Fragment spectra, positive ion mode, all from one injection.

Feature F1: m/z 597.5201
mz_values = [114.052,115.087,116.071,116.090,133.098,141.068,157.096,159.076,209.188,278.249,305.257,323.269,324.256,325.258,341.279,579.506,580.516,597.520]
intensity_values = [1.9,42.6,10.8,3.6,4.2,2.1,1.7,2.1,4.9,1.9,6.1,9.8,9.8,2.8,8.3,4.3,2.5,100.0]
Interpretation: Ion C35H69N2O5+, likely [M+H]+ of C35H68N2O5; structure open. Likely class: Carboxylic acids and derivatives. It comes off at 12.6 min.
Structure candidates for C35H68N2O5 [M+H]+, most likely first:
- CCCCCCCCCCCCCCCC(=O)OC(CCCCCCCCCCC)CC(=O)NC(CCCN)C(=O)O (in silico) 19%
- CCCCCCCCCCCCCCCC(=O)OC(CCCCCC)CCCCCCC(=O)NC(CCCN)C(=O)O 4%
- CCCCCCCCCCCCCCCC(=O)NCCCC(NC(=O)CC(O)CCCCCCCCCCC)C(=O)O (in silico) 3%
- something else 74%
Peak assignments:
- 597.520: precursor
- 579.506: C35H67N2O4+ loss of H2O
- 341.279: C19H37N2O3+
- 323.269: C19H35N2O2+
- 305.257: C19H33N2O+
- 278.249: C18H32NO+
- 209.188: C14H25O+
- 159.076: C6H11N2O3+
- 157.096: C7H13N2O2+
- 133.098: C5H13N2O2+
- 116.071: C5H10NO2+
- 115.087: C5H11N2O+

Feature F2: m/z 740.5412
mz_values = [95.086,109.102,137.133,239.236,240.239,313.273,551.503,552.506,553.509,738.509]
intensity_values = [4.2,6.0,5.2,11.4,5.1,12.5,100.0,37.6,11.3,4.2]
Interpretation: Level 3: PG 32:0 | C38H75O10P | [M+NH4]+. Sum composition; the individual chains are not resolved. It comes off at 16.6 min.
Peak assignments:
- 551.503: C35H67O4+ loss of C3H12NO6P
- 313.273: C19H37O3+
- 239.236: C16H31O+
- 137.133: C10H17+
- 109.102: C8H13+
- 95.086: C7H11+

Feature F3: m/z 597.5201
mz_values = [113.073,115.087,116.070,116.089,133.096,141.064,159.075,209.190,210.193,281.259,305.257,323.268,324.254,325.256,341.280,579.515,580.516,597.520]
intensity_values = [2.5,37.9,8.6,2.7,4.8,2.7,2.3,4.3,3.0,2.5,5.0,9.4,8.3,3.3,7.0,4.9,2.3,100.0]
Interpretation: Ion C35H69N2O5+, likely [M+H]+ of C35H68N2O5; structure open. Likely class: Carboxylic acids and derivatives. It comes off at 12.1 min.
Structure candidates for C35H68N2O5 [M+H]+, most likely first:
- CCCCCCCCCCCCCCCC(=O)OC(CCCCCCCCCCC)CC(=O)NC(CCCN)C(=O)O (in silico) 19%
- CCCCCCCCCCCCCCCC(=O)OC(CCCCCC)CCCCCCC(=O)NC(CCCN)C(=O)O 4%
- CCCCCCCCCCCCCCCC(=O)NCCCC(NC(=O)CC(O)CCCCCCCCCCC)C(=O)O (in silico) 3%
- something else 74%
Peak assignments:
- 597.520: precursor
- 341.280: C19H37N2O3+
- 324.254: C19H34NO3+
- 323.268: C19H35N2O2+
- 305.257: C19H33N2O+
- 281.259: C17H33N2O+
- 209.190: C14H25O+
- 159.075: C6H11N2O3+
- 141.064: C6H9N2O2+
- 133.096: C5H13N2O2+
- 116.070: C5H10NO2+
- 115.087: C5H11N2O+

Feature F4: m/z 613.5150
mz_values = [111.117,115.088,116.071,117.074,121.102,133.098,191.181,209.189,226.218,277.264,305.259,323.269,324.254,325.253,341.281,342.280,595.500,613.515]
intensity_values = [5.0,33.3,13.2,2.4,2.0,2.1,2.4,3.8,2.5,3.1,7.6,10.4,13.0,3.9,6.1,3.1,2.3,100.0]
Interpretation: Ion C35H69N2O6+, likely [M+H]+ of C35H68N2O6; structure open. Likely class: Carboxylic acids and derivatives. It comes off at 11.0 min.
Structure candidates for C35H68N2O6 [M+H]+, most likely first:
- CCCCCCCCCCCCCC(O)CC(=O)OC(CCCCCCCCCCC)CC(=O)NC(CCCN)C(=O)O (in silico) 20%
- something else 80%
Peak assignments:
- 613.515: precursor
- 595.500: C35H67N2O5+ loss of H2O
- 341.281: C19H37N2O3+
- 325.253: C23H33O+
- 324.254: C19H34NO3+
- 323.269: C19H35N2O2+
- 305.259: C19H33N2O+
- 277.264: C18H33N2+
- 226.218: C14H28NO+
- 209.189: C14H25O+
- 133.098: C5H13N2O2+
- 121.102: C9H13+
- 116.071: C5H10NO2+
- 115.088: C5H11N2O+
- 111.117: C8H15+

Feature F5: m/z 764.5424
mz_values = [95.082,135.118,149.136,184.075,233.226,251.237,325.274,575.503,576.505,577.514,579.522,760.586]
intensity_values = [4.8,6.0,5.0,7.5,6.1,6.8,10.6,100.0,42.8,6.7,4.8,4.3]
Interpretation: PG 34:2, C40H75O10P, [M+NH4]+; phosphatidylglycerol (or its isomer BMP) by its class-specific fragments. Sum composition; the individual chains are not resolved. It comes off at 14.2 min.
Peak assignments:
- 575.503: C37H67O4+ loss of C3H12NO6P
- 325.274: C20H37O3+
- 251.237: C17H31O+
- 233.226: C17H29+
- 135.118: C10H15+

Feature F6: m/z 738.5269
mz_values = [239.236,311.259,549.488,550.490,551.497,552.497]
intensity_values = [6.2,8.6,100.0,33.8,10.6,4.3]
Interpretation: PG 32:1, C38H73O10P, [M+NH4]+; phosphatidylglycerol (or its isomer BMP) by its class-specific fragments. Only the total of carbons and double bonds is known. It comes off at 13.8 min.
Peak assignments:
- 549.488: C35H65O4+ loss of C3H12NO6P
- 311.259: C19H35O3+
- 239.236: C16H31O+

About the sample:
Sample origin: Achromobacter
Mass spectrometer: maXis
Health: cystic fibrosis lung isolate
Material: bacterial culture
Medium: LB
Study: MicrobialIsolates CFlungs
